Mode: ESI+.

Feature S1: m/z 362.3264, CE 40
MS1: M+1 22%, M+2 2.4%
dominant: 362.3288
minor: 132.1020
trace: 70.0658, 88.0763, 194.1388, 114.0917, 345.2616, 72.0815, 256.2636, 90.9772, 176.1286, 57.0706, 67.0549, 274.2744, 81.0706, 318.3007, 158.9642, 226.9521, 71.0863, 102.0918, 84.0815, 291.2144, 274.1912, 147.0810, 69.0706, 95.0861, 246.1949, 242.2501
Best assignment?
C20H44NO4+; most likely C20H44NO4 as [M]+. No structure assigned. Retention time: 6.5 min.
Peaks: 57.0706 C4H9+; 67.0549 C5H7+; 69.0706 C5H9+; 70.0658 C4H8N+; 71.0863 C5H11+; 72.0815 C4H10N+; 81.0706 C6H9+; 84.0815 C5H10N+; 88.0763 C4H10NO+; 95.0861 C7H11+; 102.0918 C5H12NO+; 114.0917 C6H12NO+; 132.1020 C6H14NO2+; 176.1286 C8H18NO3+ (C12H26O lost); 194.1388 C8H20NO4+ (C12H24 lost); 256.2636 C16H34NO+ (C4H10O3 lost); 274.2744 C16H36NO2+ (C4H8O2 lost); 318.3007 C18H40NO3+ (C2H4O lost); 362.3288 C20H44NO4+ precursor
Possible structures for C20H44NO4 [M]+ (probability): CCCCCCCCCCCC[N+](CCO)(CCO)CCOCCO (in silico) 0.19; none of these 0.81

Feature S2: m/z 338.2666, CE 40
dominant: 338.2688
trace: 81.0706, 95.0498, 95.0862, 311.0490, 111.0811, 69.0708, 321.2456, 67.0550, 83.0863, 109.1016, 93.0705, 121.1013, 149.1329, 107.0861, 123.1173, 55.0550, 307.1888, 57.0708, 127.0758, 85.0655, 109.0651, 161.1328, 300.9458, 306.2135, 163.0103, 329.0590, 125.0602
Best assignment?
Ion formula C18H37NNaO3+; adduct and structure open. Another ion of the same compound would help confirm this. Retention time: 6.6 min.
Peaks: 55.0550 C4H7+; 57.0708 C4H9+; 67.0550 C5H7+; 69.0708 C5H9+; 81.0706 C6H9+; 83.0863 C6H11+; 85.0655 C5H9O+; 93.0705 C7H9+; 95.0498 C6H7O+; 95.0862 C7H11+; 107.0861 C8H11+; 109.0651 C7H9O+; 109.1016 C8H13+; 111.0811 C7H11O+; 121.1013 C9H13+; 123.1173 C9H15+; 125.0602 C7H9O2+; 127.0758 C7H11O2+; 149.1329 C11H17+ (C7H20NNaO3 lost); 161.1328 C12H17+ (C6H20NNaO3 lost); 338.2688 C18H37NNaO3+ precursor

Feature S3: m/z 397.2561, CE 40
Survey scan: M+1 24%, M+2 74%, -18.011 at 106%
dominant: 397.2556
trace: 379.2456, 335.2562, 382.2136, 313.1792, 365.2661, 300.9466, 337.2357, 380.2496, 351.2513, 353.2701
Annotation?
C20H38NaO6+; most likely C20H38O6 as [M+Na]+. No structure assigned. Retention time: 6.5 min.
Peaks: 335.2562 C19H36NaO3+ (CH2O3 lost); 337.2357 C18H34NaO4+ (C2H4O2 lost); 351.2513 C19H36NaO4+ (CH2O2 lost); 379.2456 C20H36NaO5+ (H2O lost); 397.2556 C20H38NaO6+ precursor

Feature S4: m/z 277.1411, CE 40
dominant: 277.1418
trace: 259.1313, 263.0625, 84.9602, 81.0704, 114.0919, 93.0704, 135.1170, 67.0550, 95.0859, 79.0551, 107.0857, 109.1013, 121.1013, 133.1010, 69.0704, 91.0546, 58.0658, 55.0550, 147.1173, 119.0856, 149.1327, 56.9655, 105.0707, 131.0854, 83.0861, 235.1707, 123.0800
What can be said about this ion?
C14H22NaO4+; most likely C14H22O4 as [M+Na]+. No structure assigned. Retention time: 6.2 min.
Peaks: 55.0550 C4H7+; 67.0550 C5H7+; 69.0704 C5H9+; 79.0551 C6H7+ (C8H15NaO4 lost); 81.0704 C6H9+ (C8H13NaO4 lost); 83.0861 C6H11+ (C8H11NaO4 lost); 91.0546 C7H7+ (C7H15NaO4 lost); 93.0704 C7H9+ (C7H13NaO4 lost); 95.0859 C7H11+ (C7H11NaO4 lost); 105.0707 C8H9+ (C6H13NaO4 lost); 107.0857 C8H11+ (C6H11NaO4 lost); 109.1013 C8H13+ (C6H9NaO4 lost); 119.0856 C9H11+ (C5H11NaO4 lost); 121.1013 C9H13+ (C5H9NaO4 lost); 123.0800 C8H11O+ (C6H11NaO3 lost); 131.0854 C10H11+ (C4H11NaO4 lost); 133.1010 C10H13+ (C4H9NaO4 lost); 135.1170 C10H15+ (C4H7NaO4 lost); 147.1173 C11H15+ (C3H7NaO4 lost); 149.1327 C11H17+ (C3H5NaO4 lost); 259.1313 C14H20NaO3+ (H2O lost); 277.1418 C14H22NaO4+ precursor

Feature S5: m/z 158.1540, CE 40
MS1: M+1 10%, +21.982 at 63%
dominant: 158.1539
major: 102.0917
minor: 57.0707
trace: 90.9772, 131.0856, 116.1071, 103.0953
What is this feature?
C9H20NO+; most likely C9H19NO as [M+H]+. No structure assigned. Retention time: 6.5 min.
Peaks: 57.0707 C4H9+ (C5H11NO lost); 102.0917 C5H12NO+ (C4H8 lost); 158.1539 C9H20NO+ precursor

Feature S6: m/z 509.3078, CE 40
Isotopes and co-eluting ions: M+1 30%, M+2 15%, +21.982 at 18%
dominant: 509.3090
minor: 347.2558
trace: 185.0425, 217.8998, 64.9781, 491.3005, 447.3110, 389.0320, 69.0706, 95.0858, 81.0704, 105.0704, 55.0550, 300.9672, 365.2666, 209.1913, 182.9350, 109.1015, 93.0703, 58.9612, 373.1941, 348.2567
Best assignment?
C26H46NaO8+; most likely C26H46O8 as [M+Na]+. No structure assigned. Retention time: 6.4 min.
Peaks: 69.0706 C5H9+; 81.0704 C6H9+; 95.0858 C7H11+; 105.0704 C8H9+; 185.0425 C6H10NaO5+; 347.2558 C20H36NaO3+ (C6H10O5 lost); 447.3110 C25H44NaO5+ (CH2O3 lost); 491.3005 C26H44NaO7+ (H2O lost); 509.3090 C26H46NaO8+ precursor

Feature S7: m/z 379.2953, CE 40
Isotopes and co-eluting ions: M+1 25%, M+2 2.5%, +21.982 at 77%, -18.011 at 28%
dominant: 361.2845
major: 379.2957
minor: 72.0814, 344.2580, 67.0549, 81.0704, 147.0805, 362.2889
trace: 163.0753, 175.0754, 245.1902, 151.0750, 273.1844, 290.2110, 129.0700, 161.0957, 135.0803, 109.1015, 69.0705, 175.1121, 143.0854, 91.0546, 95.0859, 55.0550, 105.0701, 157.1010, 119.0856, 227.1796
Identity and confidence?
C22H39N2O3+; most likely C22H38N2O3 as [M+H]+. No structure assigned. Retention time: 6.5 min.
Peaks: 67.0549 C5H7+; 69.0705 C5H9+; 72.0814 C4H10N+; 81.0704 C6H9+; 109.1015 C8H13+; 129.0700 C10H9+; 135.0803 C9H11O+; 143.0854 C11H11+; 147.0805 C10H11O+; 151.0750 C9H11O2+; 161.0957 C11H13O+; 163.0753 C10H11O2+; 175.0754 C11H11O2+; 175.1121 C12H15O+; 245.1902 C17H25O+ (C5H14N2O2 lost); 344.2580 C22H34NO2+ (H2O + NH3 lost); 361.2845 C22H37N2O2+ (H2O lost); 379.2957 C22H39N2O3+ precursor

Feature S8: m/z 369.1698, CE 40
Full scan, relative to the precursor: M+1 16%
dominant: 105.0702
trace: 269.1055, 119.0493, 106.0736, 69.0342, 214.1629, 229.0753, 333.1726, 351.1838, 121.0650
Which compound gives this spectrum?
Ion formula C22H25O5+; adduct and structure open. Retention time: 6.4 min.
Peaks: 105.0702 C8H9+; 119.0493 C8H7O+
Possible structures (probability): Cc1ccc(C2OC3COC(c4ccc(C)cc4)OC3C(C(O)CO)O2)cc1 as [M+H-H2O]+ 0.30; Cc1ccc(C2OCC3OC4COC(c5ccc(C)cc5)OC4C3O2)cc1 as [M+H]+ (in silico) 0.04; Cc1ccc(C2OCC3OCC4OC(c5ccc(C)cc5)OC4C3O2)cc1 as [M+H]+ (in silico) 0.04; none of these 0.62

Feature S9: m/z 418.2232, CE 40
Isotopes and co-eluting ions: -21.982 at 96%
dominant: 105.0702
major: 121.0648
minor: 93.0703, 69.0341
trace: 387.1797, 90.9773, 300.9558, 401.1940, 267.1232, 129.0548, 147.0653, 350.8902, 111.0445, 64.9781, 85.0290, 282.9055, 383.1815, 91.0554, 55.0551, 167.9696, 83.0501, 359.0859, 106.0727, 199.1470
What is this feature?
Level 4: C22H29N5O2 | [M+Na]+. Retention time: 6.4 min.
Peaks: 69.0341 C4H5O+; 85.0290 C4H5O2+; 93.0703 C7H9+; 105.0702 C8H9+; 111.0445 C6H7O2+; 121.0648 C8H9O+; 147.0653 C5H8N4Na+; 267.1232 C13H16N4NaO+ (C9H13NO lost); 387.1797 C21H24N4NaO2+ (CH5N lost)

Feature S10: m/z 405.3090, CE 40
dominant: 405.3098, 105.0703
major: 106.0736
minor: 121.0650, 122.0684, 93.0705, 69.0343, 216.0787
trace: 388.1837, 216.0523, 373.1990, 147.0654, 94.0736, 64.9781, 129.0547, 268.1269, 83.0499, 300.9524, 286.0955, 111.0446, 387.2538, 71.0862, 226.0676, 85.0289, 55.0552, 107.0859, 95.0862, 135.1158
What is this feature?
C22H42N2NaO3+; most likely C22H42N2O3 as [M+Na]+. No structure assigned. Another ion of the same compound would help confirm this. Retention time: 6.5 min.
Peaks: 69.0343 C4H5O+; 83.0499 C5H7O+; 93.0705 C7H9+; 105.0703 C8H9+; 111.0446 C6H7O2+; 121.0650 C8H9O+; 129.0547 C6H9O3+; 405.3098 C22H42N2NaO3+ precursor

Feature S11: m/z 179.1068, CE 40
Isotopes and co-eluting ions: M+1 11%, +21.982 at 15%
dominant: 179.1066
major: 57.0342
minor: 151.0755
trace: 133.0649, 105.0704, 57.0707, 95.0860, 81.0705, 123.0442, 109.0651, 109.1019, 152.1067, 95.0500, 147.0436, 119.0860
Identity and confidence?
C11H15O2+; most likely C11H14O2 as [M+H]+. No structure assigned. Retention time: 6.5 min.
Peaks: 57.0342 C3H5O+ (C8H10O lost); 57.0707 C4H9+ (C7H6O2 lost); 105.0704 C8H9+ (C3H6O2 lost); 133.0649 C9H9O+ (C2H6O lost); 151.0755 C9H11O2+ (C2H4 lost); 179.1066 C11H15O2+ precursor

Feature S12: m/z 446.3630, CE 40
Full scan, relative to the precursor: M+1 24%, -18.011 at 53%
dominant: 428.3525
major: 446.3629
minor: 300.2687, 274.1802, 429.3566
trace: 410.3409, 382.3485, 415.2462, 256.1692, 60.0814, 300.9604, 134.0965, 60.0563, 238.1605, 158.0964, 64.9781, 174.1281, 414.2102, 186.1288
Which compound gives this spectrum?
Ion formula C28H48NO3+; adduct and structure open. Retention time: 6.5 min.
Peaks: 274.1802 C17H24NO2+ (C11H24O lost); 300.2687 C21H34N+ (C7H14O3 lost); 382.3485 C27H44N+ (CH2O2 + H2O lost); 428.3525 C28H46NO2+ (H2O lost); 446.3629 C28H48NO3+ precursor

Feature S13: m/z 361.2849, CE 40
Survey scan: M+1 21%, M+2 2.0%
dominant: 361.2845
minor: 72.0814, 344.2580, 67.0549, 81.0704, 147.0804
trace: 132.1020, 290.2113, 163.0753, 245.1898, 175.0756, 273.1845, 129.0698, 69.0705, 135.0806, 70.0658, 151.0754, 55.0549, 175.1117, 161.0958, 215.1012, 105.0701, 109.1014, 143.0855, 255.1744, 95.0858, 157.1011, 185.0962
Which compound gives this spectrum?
Ion formula probably C22H37N2O2+. Retention time: 6.5 min.
Peaks: 55.0549 C4H7+; 67.0549 C5H7+; 69.0705 C5H9+; 70.0658 C4H8N+; 72.0814 C4H10N+; 81.0704 C6H9+; 95.0858 C7H11+; 105.0701 C8H9+; 109.1014 C8H13+; 129.0698 C10H9+; 132.1020 C6H14NO2+; 135.0806 C9H11O+; 143.0855 C11H11+; 147.0804 C10H11O+; 151.0754 C9H11O2+; 157.1011 C12H13+; 161.0958 C11H13O+; 163.0753 C10H11O2+ (C12H26N2 lost); 175.0756 C11H11O2+ (C11H26N2 lost); 175.1117 C12H15O+ (C10H22N2O lost); 185.0962 C13H13O+ (C9H24N2O lost); 245.1898 C17H25O+ (C5H12N2O lost); 290.2113 C18H28NO2+ (C4H9N lost); 344.2580 C22H34NO2+ (NH3 lost); 361.2845 C22H37N2O2+ precursor

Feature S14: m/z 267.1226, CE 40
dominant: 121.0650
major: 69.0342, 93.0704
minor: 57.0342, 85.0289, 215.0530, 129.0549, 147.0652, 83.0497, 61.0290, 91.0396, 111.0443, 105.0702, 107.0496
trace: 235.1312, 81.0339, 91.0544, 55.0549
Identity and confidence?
Ion formula C14H19O5+; adduct and structure open. Retention time: 6.3 min.
Peaks: 55.0549 C4H7+; 57.0342 C3H5O+; 61.0290 C2H5O2+; 69.0342 C4H5O+ (C10H14O4 lost); 81.0339 C5H5O+ (C9H14O4 lost); 83.0497 C5H7O+ (C9H12O4 lost); 85.0289 C4H5O2+ (C10H14O3 lost); 91.0396 C3H7O3+ (C11H12O2 lost); 91.0544 C7H7+ (C7H12O5 lost); 93.0704 C7H9+ (C7H10O5 lost); 105.0702 C8H9+ (C6H10O5 lost); 107.0496 C7H7O+ (C7H12O4 lost); 111.0443 C6H7O2+ (C8H12O3 lost); 121.0650 C8H9O+ (C6H10O4 lost); 129.0549 C6H9O3+ (C8H10O2 lost); 147.0652 C6H11O4+ (C8H8O lost)
Possible structures for C14H20O6 [M+H-H2O]+ (probability): Cc1ccc(C2OC(CO)C(O)C(C(O)CO)O2)cc1 0.06; Cc1ccc(C2OCC(O)C(C(O)C(O)CO)O2)cc1 0.06; none of these 0.88

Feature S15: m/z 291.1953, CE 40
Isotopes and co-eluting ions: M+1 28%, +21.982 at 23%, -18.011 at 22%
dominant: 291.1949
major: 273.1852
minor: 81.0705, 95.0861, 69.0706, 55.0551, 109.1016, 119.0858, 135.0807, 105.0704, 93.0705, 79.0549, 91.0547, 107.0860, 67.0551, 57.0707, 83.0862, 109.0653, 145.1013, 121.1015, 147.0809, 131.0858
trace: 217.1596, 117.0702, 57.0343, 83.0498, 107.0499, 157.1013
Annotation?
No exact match. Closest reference: FA 18:3;O2 ([M+H-H2O]+ 293.2111), shifted by -2.0157 (-H2). Ion formula C18H27O3+. The link is tentative. Retention time: 6.4 min.
Peaks: 55.0551 C4H7+; 57.0343 C3H5O+; 67.0551 C5H7+; 69.0706 C5H9+; 79.0549 C6H7+; 81.0705 C6H9+; 83.0498 C5H7O+; 83.0862 C6H11+; 91.0547 C7H7+; 93.0705 C7H9+ (C11H18O3 lost); 95.0861 C7H11+ (C11H16O3 lost); 105.0704 C8H9+ (C10H18O3 lost); 107.0499 C7H7O+ (C11H20O2 lost); 107.0860 C8H11+ (C10H16O3 lost); 109.0653 C7H9O+ (C11H18O2 lost); 109.1016 C8H13+ (C10H14O3 lost); 117.0702 C9H9+ (C9H18O3 lost); 119.0858 C9H11+ (C9H16O3 lost); 121.1015 C9H13+ (C9H14O3 lost); 131.0858 C10H11+ (C8H16O3 lost); 135.0807 C9H11O+ (C9H16O2 lost); 145.1013 C11H13+ (C7H14O3 lost); 147.0809 C10H11O+ (C8H16O2 lost); 157.1013 C12H13+ (C6H14O3 lost); 273.1852 C18H25O2+ (H2O lost); 291.1949 C18H27O3+ precursor

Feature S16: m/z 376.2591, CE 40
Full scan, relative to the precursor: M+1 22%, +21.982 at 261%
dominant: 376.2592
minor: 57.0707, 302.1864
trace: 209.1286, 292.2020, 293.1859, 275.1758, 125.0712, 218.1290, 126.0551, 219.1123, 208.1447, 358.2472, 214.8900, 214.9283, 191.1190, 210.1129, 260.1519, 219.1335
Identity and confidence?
Ion formula C21H34N3O3+; adduct and structure open. Class: Benzene and substituted derivatives. Retention time: 6.4 min.
Peaks: 57.0707 C4H9+; 125.0712 C6H9N2O+; 126.0551 C6H8NO2+; 208.1447 C11H18N3O+ (C10H16O2 lost); 209.1286 C11H17N2O2+ (C10H17NO lost); 218.1290 C12H16N3O+ (C9H18O2 lost); 275.1758 C16H23N2O2+ (C5H11NO lost); 292.2020 C16H26N3O2+ (C5H8O lost); 293.1859 C16H25N2O3+ (C5H9N lost); 302.1864 C17H24N3O2+ (C4H10O lost); 376.2592 C21H34N3O3+ precursor

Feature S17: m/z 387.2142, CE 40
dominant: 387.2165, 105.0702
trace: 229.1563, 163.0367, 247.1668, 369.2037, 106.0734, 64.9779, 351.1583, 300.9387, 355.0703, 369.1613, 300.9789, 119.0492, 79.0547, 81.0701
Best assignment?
C21H32NaO5+; most likely C21H32O5 as [M+Na]+. No structure assigned. Retention time: 6.3 min.
Peaks: 105.0702 C8H9+; 163.0367 C7H8NaO3+; 229.1563 C14H22NaO+ (C7H10O4 lost); 247.1668 C14H24NaO2+ (C7H8O3 lost); 369.2037 C21H30NaO4+ (H2O lost); 387.2165 C21H32NaO5+ precursor

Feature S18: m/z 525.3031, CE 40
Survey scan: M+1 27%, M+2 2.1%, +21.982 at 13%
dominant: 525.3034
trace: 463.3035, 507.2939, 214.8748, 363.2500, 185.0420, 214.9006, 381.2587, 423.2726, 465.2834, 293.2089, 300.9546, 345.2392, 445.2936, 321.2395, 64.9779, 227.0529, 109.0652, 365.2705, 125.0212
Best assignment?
C26H46NaO9+; most likely C26H46O9 as [M+Na]+. No structure assigned. Retention time: 6.4 min.
Peaks: 109.0652 C7H9O+; 125.0212 C4H6NaO3+; 185.0420 C6H10NaO5+; 227.0529 C8H12NaO6+; 293.2089 C16H30NaO3+; 365.2705 C22H37O4+ (C4H9NaO5 lost); 423.2726 C22H40NaO6+ (C4H6O3 lost); 445.2936 C25H42NaO5+ (CH4O4 lost); 463.3035 C25H44NaO6+ (CH2O3 lost); 465.2834 C24H42NaO7+ (C2H4O2 lost); 507.2939 C26H44NaO8+ (H2O lost); 525.3034 C26H46NaO9+ precursor

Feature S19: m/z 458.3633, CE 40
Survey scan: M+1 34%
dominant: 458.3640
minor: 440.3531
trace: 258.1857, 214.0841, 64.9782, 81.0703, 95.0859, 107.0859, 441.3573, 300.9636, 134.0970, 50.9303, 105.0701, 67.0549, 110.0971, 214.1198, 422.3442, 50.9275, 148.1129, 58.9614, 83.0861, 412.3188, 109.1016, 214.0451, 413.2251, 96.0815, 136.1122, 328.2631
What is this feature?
Ion formula C29H48NO3+; adduct and structure open. Retention time: 6.3 min.
Peaks: 67.0549 C5H7+; 81.0703 C6H9+; 83.0861 C6H11+; 95.0859 C7H11+; 96.0815 C6H10N+; 105.0701 C8H9+; 107.0859 C8H11+; 109.1016 C8H13+; 110.0971 C7H12N+; 134.0970 C9H12N+; 136.1122 C9H14N+; 148.1129 C10H14N+; 258.1857 C17H24NO+; 328.2631 C22H34NO+ (C7H14O2 lost); 422.3442 C29H44NO+ (2 H2O lost); 440.3531 C29H46NO2+ (H2O lost); 458.3640 C29H48NO3+ precursor

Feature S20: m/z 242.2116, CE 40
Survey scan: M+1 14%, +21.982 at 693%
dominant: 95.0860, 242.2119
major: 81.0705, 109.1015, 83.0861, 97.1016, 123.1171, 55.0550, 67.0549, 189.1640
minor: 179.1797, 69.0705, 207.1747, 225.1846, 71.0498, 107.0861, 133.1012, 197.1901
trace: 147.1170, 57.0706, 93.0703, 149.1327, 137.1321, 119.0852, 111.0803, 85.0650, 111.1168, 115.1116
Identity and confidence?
Ion formula C14H28NO2+; adduct and structure open. Retention time: 6.5 min.
Peaks: 55.0550 C4H7+ (C10H21NO2 lost); 57.0706 C4H9+ (C10H19NO2 lost); 67.0549 C5H7+ (C9H21NO2 lost); 69.0705 C5H9+ (C9H19NO2 lost); 71.0498 C4H7O+ (C10H21NO lost); 81.0705 C6H9+ (C8H19NO2 lost); 83.0861 C6H11+ (C8H17NO2 lost); 85.0650 C5H9O+ (C9H19NO lost); 93.0703 C7H9+ (C7H19NO2 lost); 95.0860 C7H11+ (C7H17NO2 lost); 97.1016 C7H13+ (C7H15NO2 lost); 107.0861 C8H11+ (C6H17NO2 lost); 109.1015 C8H13+ (C6H15NO2 lost); 111.0803 C7H11O+ (C7H17NO lost); 111.1168 C8H15+ (C6H13NO2 lost); 115.1116 C7H15O+ (C7H13NO lost); 119.0852 C9H11+ (C5H17NO2 lost); 123.1171 C9H15+ (C5H13NO2 lost); 133.1012 C10H13+ (C4H15NO2 lost); 137.1321 C10H17+ (C4H11NO2 lost); 147.1170 C11H15+ (C3H13NO2 lost); 149.1327 C11H17+ (C3H11NO2 lost); 179.1797 C13H23+ (CH5NO2 lost); 189.1640 C14H21+ (2 H2O + NH3 lost); 197.1901 C13H25O+ (CH3NO lost); 207.1747 C14H23O+ (H2O + NH3 lost); 225.1846 C14H25O2+ (NH3 lost); 242.2119 C14H28NO2+ precursor

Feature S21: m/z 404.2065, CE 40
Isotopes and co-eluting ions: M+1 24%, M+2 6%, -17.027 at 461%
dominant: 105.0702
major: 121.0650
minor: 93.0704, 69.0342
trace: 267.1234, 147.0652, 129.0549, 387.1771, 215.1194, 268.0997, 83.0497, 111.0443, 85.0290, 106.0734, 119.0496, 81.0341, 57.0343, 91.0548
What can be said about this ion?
C22H30NO6+; most likely C22H26O6 as [M+NH4]+. No structure assigned. Retention time: 6.3 min.
Peaks: 69.0342 C4H5O+; 83.0497 C5H7O+; 93.0704 C7H9+; 105.0702 C8H9+; 111.0443 C6H7O2+; 121.0650 C8H9O+; 129.0549 C6H9O3+; 147.0652 C6H11O4+; 267.1234 C14H19O5+ (C8H11NO lost)
Possible structures for C22H26O6 [M+NH4]+ (probability): Cc1ccc(C2OC3COC(c4ccc(C)cc4)OC3C(C(O)CO)O2)cc1 0.47; Cc1ccc(C2OCC(C(O)C(O)C3COC(c4ccc(C)cc4)O3)O2)cc1 0.09; Cc1ccccc1C1OC2COC(c3ccccc3C)OC2C(C(O)CO)O1 0.04; Cc1ccc(C2OCC(C3OC(c4ccc(C)cc4)OC3C(O)CO)O2)cc1 0.03; none of these 0.37

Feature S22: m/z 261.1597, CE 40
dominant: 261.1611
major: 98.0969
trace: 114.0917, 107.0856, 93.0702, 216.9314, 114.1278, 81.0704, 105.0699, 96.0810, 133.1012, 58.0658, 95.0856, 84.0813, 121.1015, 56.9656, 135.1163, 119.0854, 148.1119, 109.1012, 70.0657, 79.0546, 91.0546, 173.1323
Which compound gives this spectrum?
C15H21N2O2+; most likely C15H20N2O2 as [M+H]+. No structure assigned. Retention time: 6.3 min.
Peaks: 98.0969 C6H12N+ (C9H9NO2 lost); 107.0856 C8H11+ (C7H10N2O2 lost); 114.0917 C6H12NO+ (C9H9NO lost); 261.1611 C15H21N2O2+ precursor

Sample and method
Organism: Triticum aestivum
MS platform: Thermo Q Exactive HF-X Orbitrap
Strain: Zhengmai 7698
Extract: 80% methanol
Material: grain
Method: positive polarity, C18
Sample: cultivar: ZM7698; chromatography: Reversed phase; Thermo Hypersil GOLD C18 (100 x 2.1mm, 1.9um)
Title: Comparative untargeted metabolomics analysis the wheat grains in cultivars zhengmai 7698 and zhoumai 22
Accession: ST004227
